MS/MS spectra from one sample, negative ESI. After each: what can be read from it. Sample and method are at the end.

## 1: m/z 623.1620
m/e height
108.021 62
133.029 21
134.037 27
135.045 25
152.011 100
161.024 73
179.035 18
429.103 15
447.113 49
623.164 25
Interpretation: Ion C28H31O16-, likely [M-H]- of C28H32O16; structure open. (p = 0.97).
Annotated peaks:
m/z 108.021 C6H4O2-•
m/z 133.029 C8H5O2-
m/z 134.037 C8H6O2-•
m/z 135.045 C8H7O2-
m/z 152.011 C7H4O4-•
m/z 161.024 C9H5O3-
m/z 179.035 C9H7O4-
m/z 429.103 C18H21O12-
m/z 447.113 C18H23O13-
m/z 623.164 precursor

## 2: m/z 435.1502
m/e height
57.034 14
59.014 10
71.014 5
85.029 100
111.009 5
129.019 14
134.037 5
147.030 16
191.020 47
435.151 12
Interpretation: Ion formula C18H27O12-; adduct and structure open. (p = 0.98).
Annotated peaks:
m/z 57.034 C3H5O-
m/z 59.014 C2H3O2-
m/z 71.014 C3H3O2-
m/z 85.029 C4H5O2-
m/z 111.009 C5H3O3-
m/z 129.019 C5H5O4-
m/z 147.030 C5H7O5-
m/z 191.020 C6H7O7-
m/z 435.151 precursor

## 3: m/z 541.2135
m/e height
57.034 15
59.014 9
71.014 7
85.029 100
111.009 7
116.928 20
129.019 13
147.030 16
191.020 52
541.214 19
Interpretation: Ion C22H37O15-, likely [M-H]- of C22H38O15; structure open. (p = 0.98).
Annotated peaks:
m/z 57.034 C3H5O-
m/z 59.014 C2H3O2-
m/z 71.014 C3H3O2-
m/z 85.029 C4H5O2-
m/z 111.009 C5H3O3-
m/z 129.019 C5H5O4-
m/z 147.030 C5H7O5-
m/z 191.020 C6H7O7-
m/z 541.214 precursor

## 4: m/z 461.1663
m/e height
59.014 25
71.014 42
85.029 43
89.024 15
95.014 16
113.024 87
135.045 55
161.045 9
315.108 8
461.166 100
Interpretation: Verbasoside, C20H30O12, [M-H]-, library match (level 2). SMILES CC1OC(OC2C(O)C(CO)OC(OCCc3ccc(O)c(O)c3)C2O)C(O)C(O)C1O Regioisomers cannot be ruled out by MS2.
Annotated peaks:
m/z 59.014 C2H3O2-
m/z 71.014 C3H3O2-
m/z 85.029 C4H5O2-
m/z 89.024 C3H5O3-
m/z 95.014 C5H3O2-
m/z 113.024 C5H5O3-
m/z 135.045 C8H7O2-
m/z 161.045 C6H9O5-
m/z 315.108 C14H19O8-
m/z 461.166 precursor

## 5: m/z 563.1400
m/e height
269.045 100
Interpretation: C26H28O14, seen as [M-H]-. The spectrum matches Apiin, O=c1cc(-c2ccc(O)cc2)oc2cc(OC3OC(CO)C(O)C(O)C3OC3OCC(O)(CO)C3O)cc(O)c12 (MSI level 2). Regioisomers cannot be ruled out by MS2.
Annotated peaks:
m/z 269.045 C15H9O5-

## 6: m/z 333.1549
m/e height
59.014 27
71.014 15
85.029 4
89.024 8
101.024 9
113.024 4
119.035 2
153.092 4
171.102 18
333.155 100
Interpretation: Ion formula C15H25O8-; adduct and structure open. (p = 1.00).
Annotated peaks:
m/z 59.014 C2H3O2-
m/z 71.014 C3H3O2-
m/z 85.029 C4H5O2-
m/z 89.024 C3H5O3-
m/z 101.024 C4H5O3-
m/z 113.024 C5H5O3-
m/z 119.035 C4H7O4-
m/z 153.092 C9H13O2-
m/z 171.102 C9H15O3-
m/z 333.155 precursor

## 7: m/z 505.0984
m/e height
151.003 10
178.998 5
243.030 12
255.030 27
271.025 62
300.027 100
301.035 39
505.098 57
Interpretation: Quercetin-3-O-glucosyl-6''-acetate, C23H22O13, [M-H]-, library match (level 2). SMILES CC(=O)OCC1OC(Oc2c(-c3ccc(O)c(O)c3)oc3cc(O)cc(O)c3c2=O)C(O)C(O)C1O Regioisomers cannot be ruled out by MS2.
Annotated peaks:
m/z 243.030 C13H7O5-
m/z 300.027 C15H8O7-•
m/z 301.035 C15H9O7-
m/z 505.098 precursor

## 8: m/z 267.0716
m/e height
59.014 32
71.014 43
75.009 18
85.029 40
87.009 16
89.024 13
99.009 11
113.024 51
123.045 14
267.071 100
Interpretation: Ion formula C9H15O9-; adduct and structure open. (p = 1.00).
Annotated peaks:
m/z 59.014 C2H3O2-
m/z 71.014 C3H3O2-
m/z 75.009 C2H3O3-
m/z 85.029 C4H5O2-
m/z 87.009 C3H3O3-
m/z 89.024 C3H5O3-
m/z 99.009 C4H3O3-
m/z 113.024 C5H5O3-
m/z 123.045 C7H7O2-
m/z 267.071 precursor

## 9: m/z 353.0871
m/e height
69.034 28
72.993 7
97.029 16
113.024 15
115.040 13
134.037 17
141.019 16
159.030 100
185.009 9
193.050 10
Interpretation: Ion C16H17O9-, likely [M-H]- of C16H18O9; structure open. (p = 1.00).
Annotated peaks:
m/z 69.034 C4H5O-
m/z 72.993 C2HO3-
m/z 97.029 C5H5O2-
m/z 113.024 C5H5O3-
m/z 115.040 C5H7O3-
m/z 134.037 C8H6O2-•
m/z 141.019 C6H5O4-
m/z 159.030 C6H7O5-
m/z 185.009 C7H5O6-
m/z 193.050 C10H9O4-

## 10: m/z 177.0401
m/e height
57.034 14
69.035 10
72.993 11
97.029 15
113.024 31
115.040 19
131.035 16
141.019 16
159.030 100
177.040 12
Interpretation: Ion formula C6H9O6-; adduct and structure open. (p = 1.00).
Annotated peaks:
m/z 57.034 C3H5O-
m/z 69.035 C4H5O-
m/z 72.993 C2HO3-
m/z 97.029 C5H5O2-
m/z 113.024 C5H5O3-
m/z 115.040 C5H7O3-
m/z 131.035 C5H7O4-
m/z 141.019 C6H5O4-
m/z 159.030 C6H7O5-
m/z 177.040 precursor

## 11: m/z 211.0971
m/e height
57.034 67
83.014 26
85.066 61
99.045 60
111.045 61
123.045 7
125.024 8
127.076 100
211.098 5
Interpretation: Ion formula C11H15O4-; adduct and structure open. (p = 1.00).
Annotated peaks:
m/z 57.034 C3H5O-
m/z 83.014 C4H3O2-
m/z 85.066 C5H9O-
m/z 99.045 C5H7O2-
m/z 111.045 C6H7O2-
m/z 123.045 C7H7O2-
m/z 125.024 C6H5O3-
m/z 127.076 C7H11O2-
m/z 211.098 precursor

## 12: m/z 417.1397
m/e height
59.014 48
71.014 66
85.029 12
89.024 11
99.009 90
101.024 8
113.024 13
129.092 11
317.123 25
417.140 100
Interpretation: Ion formula C18H25O11-; adduct and structure open. (p = 1.00).
Annotated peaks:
m/z 59.014 C2H3O2-
m/z 71.014 C3H3O2-
m/z 85.029 C4H5O2-
m/z 89.024 C3H5O3-
m/z 99.009 C4H3O3-
m/z 101.024 C4H5O3-
m/z 113.024 C5H5O3-
m/z 129.092 C7H13O2-
m/z 317.123 C14H21O8-
m/z 417.140 precursor
